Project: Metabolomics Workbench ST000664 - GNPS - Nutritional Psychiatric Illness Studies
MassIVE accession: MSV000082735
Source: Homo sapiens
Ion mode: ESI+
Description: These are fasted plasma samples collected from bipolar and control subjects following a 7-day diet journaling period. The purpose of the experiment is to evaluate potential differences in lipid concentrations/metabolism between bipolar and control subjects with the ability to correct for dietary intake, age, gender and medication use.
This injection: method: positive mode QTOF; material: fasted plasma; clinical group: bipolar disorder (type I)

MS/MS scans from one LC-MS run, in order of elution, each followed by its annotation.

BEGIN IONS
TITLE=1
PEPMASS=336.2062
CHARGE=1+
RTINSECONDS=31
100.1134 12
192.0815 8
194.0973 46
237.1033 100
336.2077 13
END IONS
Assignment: Ion C21H26N3O+, likely [M+H]+ of C21H25N3O; structure open.

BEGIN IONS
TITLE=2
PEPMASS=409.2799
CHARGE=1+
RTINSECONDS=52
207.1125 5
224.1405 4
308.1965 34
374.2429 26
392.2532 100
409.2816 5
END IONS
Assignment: Fragment formulas: 392.2532 C21H34N3O4+, 374.2429 C21H32N3O3+, 308.1965 C16H26N3O3+. Tentative composition C21H37N4O4+.

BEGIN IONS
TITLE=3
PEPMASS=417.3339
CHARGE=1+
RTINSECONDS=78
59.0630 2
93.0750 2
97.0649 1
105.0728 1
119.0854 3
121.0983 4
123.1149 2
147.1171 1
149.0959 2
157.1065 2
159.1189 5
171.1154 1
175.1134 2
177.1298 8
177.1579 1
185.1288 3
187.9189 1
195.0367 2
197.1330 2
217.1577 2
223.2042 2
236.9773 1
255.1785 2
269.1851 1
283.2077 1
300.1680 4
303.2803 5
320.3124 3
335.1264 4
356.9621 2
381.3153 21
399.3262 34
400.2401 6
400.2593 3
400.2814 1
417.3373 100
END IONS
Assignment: Ion C27H45O3+, likely [M+H]+ of C27H44O3; structure open. Class: Steroids and steroid derivatives.
Structure candidates for C27H44O3 [M+H]+, most likely first: Secalciferol, C=C1CCC(O)CC1=CC=C1CCCC2(C)C1CCC2C(C)CCC(O)C(C)(C)O (0.27) | 7-keto-25-hydroxycholesterol, CC(CCCC(C)(C)O)C1CCC2C3C(=O)C=C4CC(O)CCC4(C)C3CCC12C (0.14) | 1alpha,25-Dihydroxy-previtamin D3, CC1=C(C=CC2=CCCC3(C)C2CCC3C(C)CCCC(C)(C)O)CC(O)CC1O (0.11) | none of these (0.48)

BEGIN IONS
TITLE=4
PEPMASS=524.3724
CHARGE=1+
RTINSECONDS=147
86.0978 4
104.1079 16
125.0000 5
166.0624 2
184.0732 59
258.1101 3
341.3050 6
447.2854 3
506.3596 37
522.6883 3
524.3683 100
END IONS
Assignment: Fragment formulas: 506.3596 C26H53NO6P+, 184.0732 C5H15NO4P+. [M+H]+ of LPC 18:0, C26H54NO7P; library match, given at the level the spectrum supports.

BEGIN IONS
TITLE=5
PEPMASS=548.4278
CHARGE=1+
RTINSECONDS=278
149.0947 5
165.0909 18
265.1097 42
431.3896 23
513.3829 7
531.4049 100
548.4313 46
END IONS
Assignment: [M+NH4]+ of C33H54O5: vitamin e succinate, Cc1c(C)c2c(c(C)c1OC(=O)CCC(=O)O)CCC(C)(CCCC(C)CCCC(C)CCCC(C)C)O2, or an isomer much like it. Class: Prenol lipids.
Structure candidates for C33H54O5 [M+NH4]+, most likely first: vitamin e succinate, Cc1c(C)c2c(c(C)c1OC(=O)CCC(=O)O)CCC(C)(CCCC(C)CCCC(C)CCCC(C)C)O2 (0.90) | none of these (0.10)

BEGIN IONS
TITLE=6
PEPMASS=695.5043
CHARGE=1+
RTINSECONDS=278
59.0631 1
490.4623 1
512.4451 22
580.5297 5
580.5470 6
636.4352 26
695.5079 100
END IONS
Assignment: Ion C37H73N2NaO6P+, likely [M+Na]+ of C37H73N2O6P; structure open. Class: Sphingolipids.

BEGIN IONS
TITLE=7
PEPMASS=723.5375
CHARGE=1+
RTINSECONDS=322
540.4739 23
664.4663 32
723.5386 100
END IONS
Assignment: Ion C39H77N2NaO6P+, likely [M+Na]+ of C39H77N2O6P; structure open. Class: Sphingolipids.

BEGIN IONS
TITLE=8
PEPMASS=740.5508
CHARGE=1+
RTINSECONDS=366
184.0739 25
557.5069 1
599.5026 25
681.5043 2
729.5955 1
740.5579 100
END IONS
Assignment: The ion is C42H79NO7P+.

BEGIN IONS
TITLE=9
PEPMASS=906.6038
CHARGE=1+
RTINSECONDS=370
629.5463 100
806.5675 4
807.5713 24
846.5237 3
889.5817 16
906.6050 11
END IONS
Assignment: The ion is C47H89NO13P+.

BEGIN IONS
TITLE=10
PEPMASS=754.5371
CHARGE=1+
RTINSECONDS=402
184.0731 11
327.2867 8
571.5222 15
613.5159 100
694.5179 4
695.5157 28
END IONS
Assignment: The ion is C42H77NO8P+. Class: Glycerophospholipids.

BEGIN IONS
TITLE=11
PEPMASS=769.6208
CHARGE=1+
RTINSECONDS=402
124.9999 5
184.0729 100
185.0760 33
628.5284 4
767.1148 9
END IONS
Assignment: The ion is C44H86N2O6P+.

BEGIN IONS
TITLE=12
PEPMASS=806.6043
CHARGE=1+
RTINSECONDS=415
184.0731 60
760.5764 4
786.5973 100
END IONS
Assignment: Level 4: C47H85NO7P+.

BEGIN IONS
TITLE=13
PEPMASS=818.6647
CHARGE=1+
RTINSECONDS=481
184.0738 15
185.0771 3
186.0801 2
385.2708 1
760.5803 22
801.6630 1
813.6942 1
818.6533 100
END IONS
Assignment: [M+H]+ of PC 38:0, C46H92NO8P (rule-based lipid annotation).

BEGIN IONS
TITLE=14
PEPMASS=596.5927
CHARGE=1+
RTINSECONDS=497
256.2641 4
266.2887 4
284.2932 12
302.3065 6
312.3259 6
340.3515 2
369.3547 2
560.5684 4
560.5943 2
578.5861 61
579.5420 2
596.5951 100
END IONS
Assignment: Tentative composition C38H78NO3+. This ion alone may not settle the call.

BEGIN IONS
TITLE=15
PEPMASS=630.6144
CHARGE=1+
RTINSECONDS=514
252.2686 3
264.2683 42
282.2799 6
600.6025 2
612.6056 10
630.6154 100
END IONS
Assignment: The ion is C42H80NO2+. Class: Sphingolipids.

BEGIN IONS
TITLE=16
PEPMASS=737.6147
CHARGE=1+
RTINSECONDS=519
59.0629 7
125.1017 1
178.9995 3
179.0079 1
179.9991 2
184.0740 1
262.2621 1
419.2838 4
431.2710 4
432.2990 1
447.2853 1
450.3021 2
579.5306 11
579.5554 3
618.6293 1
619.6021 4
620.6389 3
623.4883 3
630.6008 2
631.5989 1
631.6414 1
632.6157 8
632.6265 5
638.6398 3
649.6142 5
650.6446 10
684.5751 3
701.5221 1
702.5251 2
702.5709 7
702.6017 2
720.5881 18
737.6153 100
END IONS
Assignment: Formula C45H82N2O4 ([M+Na]+), rings plus double bonds: 6. No structure assigned.

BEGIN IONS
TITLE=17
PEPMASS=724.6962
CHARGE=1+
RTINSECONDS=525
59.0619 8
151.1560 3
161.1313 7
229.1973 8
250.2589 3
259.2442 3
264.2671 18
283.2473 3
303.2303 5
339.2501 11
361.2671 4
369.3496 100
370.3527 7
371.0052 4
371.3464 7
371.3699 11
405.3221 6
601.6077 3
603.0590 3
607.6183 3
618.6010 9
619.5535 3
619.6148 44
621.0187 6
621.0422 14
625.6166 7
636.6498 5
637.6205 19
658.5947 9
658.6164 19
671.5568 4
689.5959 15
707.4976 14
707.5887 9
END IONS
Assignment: Fragment formulas: 619.6148 C45H79+, 371.3699 C27H47+. Fragments are those of a cholesteryl ester. Mass fits CE 22:1, C49H86O2, as [M+NH4]+. The chain is known only by its carbons and double bonds.

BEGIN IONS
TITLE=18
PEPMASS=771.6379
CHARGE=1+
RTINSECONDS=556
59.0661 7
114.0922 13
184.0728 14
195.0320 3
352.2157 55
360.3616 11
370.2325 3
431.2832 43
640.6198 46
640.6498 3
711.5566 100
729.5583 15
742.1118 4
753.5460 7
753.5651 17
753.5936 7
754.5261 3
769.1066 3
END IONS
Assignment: The ion is C51H83N2O3+. This ion alone may not settle the call.
